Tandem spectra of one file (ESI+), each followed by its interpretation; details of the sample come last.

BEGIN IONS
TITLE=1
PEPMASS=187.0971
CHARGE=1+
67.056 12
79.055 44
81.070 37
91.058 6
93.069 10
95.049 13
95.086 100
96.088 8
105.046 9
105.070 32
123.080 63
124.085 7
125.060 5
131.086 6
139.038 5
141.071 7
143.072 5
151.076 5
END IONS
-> C9H15O4+; most likely C9H14O4 as [M+H]+. No structure assigned. Observed at 2.6 min.
Peaks:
  151.076 C9H11O2+ loss of 2 H2O
  143.072 C7H11O3+ loss of C2H4O
  125.060 C7H9O2+ loss of C2H6O2
  123.080 C8H11O+ loss of CH2O2 + H2O
  105.070 C8H9+ loss of CH6O4
  95.086 C7H11+ loss of C2H4O4
  95.049 C6H7O+ loss of C3H8O3
  81.070 C6H9+ loss of C3H6O4
  79.055 C6H7+ loss of C3H8O4

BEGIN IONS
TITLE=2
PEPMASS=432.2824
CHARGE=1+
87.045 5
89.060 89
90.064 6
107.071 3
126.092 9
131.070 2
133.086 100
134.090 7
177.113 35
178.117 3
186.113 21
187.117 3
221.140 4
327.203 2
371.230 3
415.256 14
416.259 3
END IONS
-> The ion is C18H42NO10+. Likely class: Organooxygen compounds. Observed at 3.0 min.
Peaks:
  415.256 C18H39O10+ loss of NH3
  221.140 C10H21O5+
  186.113 C9H16NO3+
  177.113 C8H17O4+
  133.086 C6H13O3+
  89.060 C4H9O2+
  87.045 C4H7O2+

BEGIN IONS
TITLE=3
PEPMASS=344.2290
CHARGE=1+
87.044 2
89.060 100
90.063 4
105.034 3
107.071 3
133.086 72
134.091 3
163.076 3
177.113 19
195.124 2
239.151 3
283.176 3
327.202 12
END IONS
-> heptaethylene glycol, OCCOCCOCCOCCOCCOCCOCCO; C14H30O8, [M+NH4]+. No standard was run. Observed at 2.6 min.
Peaks:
  327.202 C14H31O8+ loss of NH3
  177.113 C8H17O4+ (*CCOCCOCCOCCO)
  133.086 C6H13O3+ (*CCOCCOCCO)
  89.060 C4H9O2+ (*CCOCCO)
Structure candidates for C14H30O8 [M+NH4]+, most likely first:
  heptaethylene glycol, OCCOCCOCCOCCOCCOCCOCCO (0.95)
  none of these (0.05)

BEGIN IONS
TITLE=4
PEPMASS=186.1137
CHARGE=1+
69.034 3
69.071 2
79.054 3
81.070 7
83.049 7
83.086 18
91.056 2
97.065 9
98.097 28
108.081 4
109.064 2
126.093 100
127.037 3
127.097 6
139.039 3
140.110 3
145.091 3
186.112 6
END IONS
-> C9H16NO3+; most likely C9H15NO3 as [M+H]+. No structure assigned. Observed at 3.0 min.
Peaks:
  186.112 C9H16NO3+ (precursor)
  126.093 C7H12NO+ loss of C2H4O2
  108.081 C7H10N+ loss of C2H6O3
  98.097 C6H12N+ loss of C3H4O3
  97.065 C6H9O+ loss of C3H7NO2
  83.086 C6H11+ loss of C3H5NO3
  83.049 C5H7O+ loss of C4H9NO2
  81.070 C6H9+ loss of C3H7NO3

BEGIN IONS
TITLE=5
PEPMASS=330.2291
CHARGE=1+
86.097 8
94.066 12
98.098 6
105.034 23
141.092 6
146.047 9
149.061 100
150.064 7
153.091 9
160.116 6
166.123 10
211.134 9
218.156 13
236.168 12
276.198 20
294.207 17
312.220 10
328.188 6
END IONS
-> C17H32NO5+; most likely C17H31NO5 as [M+H]+. No structure assigned. Observed at 2.8 min.
Peaks:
  294.207 C17H28NO3+ loss of 2 H2O
  276.198 C17H26NO2+ loss of 3 H2O
  218.156 C14H20NO+ loss of C3H12O4
  211.134 C12H19O3+ loss of C5H13NO2
  166.123 C10H16NO+ loss of C7H16O4
  153.091 C9H13O2+ loss of C8H19NO3
  149.061 C9H9O2+ loss of C8H23NO3
  141.092 C8H13O2+ loss of C9H19NO3
  105.034 C7H5O+
  94.066 C6H8N+
  86.097 C5H12N+

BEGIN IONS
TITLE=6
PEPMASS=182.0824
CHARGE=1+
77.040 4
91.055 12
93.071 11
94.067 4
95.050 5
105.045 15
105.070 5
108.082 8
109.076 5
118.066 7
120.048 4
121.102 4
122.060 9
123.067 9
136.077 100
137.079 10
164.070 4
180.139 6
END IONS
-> The ion is C9H12NO3+. Observed at 3.2 min.
Peaks:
  136.077 C8H10NO+ loss of CH2O2
  122.060 C7H8NO+ loss of C2H4O2
  118.066 C8H8N+ loss of CH2O2 + H2O
  108.082 C7H10N+ loss of C2H2O3
  105.070 C8H9+ loss of CH3NO3
  95.050 C6H7O+ loss of C3H5NO2
  93.071 C7H9+ loss of C2H3NO3
  91.055 C7H7+ loss of C2H5NO3

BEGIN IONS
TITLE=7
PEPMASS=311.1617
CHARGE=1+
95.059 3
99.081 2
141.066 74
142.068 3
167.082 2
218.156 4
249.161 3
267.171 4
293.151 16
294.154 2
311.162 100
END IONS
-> Level 4: C15H22N2O5 | [M+H]+. Observed at 3.0 min.
Peaks:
  311.162 C15H23N2O5+ (precursor)
  293.151 C15H21N2O4+ loss of H2O
  267.171 C14H23N2O3+ loss of CO2
  218.156 C14H20NO+ loss of CH3NO4
  141.066 C6H9N2O2+ loss of C9H14O3

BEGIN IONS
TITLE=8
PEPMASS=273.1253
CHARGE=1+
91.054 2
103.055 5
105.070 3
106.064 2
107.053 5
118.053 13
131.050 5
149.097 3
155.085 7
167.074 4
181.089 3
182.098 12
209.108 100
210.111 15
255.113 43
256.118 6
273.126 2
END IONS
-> C15H17N2O3+; most likely C15H16N2O3 as [M+H]+. No structure assigned. Likely class: Carboxylic acids and derivatives. Observed at 2.7 min.
Peaks:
  273.126 C15H17N2O3+ (precursor)
  255.113 C15H15N2O2+ loss of H2O
  209.108 C14H13N2+ loss of CH2O2 + H2O
  182.098 C13H12N+ loss of C2H5NO3
  155.085 C12H11+ loss of C3H6N2O3
  131.050 C9H7O+ loss of C6H10N2O2
  118.053 C7H6N2+•
  103.055 C8H7+ loss of C7H10N2O3

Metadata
Organism: Homo sapiens
MS platform: impact
Extract: methanol-water (1:1)
Material: feces
Clinical group: healthy
Method: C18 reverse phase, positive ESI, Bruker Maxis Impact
Data set: SEED Grants - - Fecal
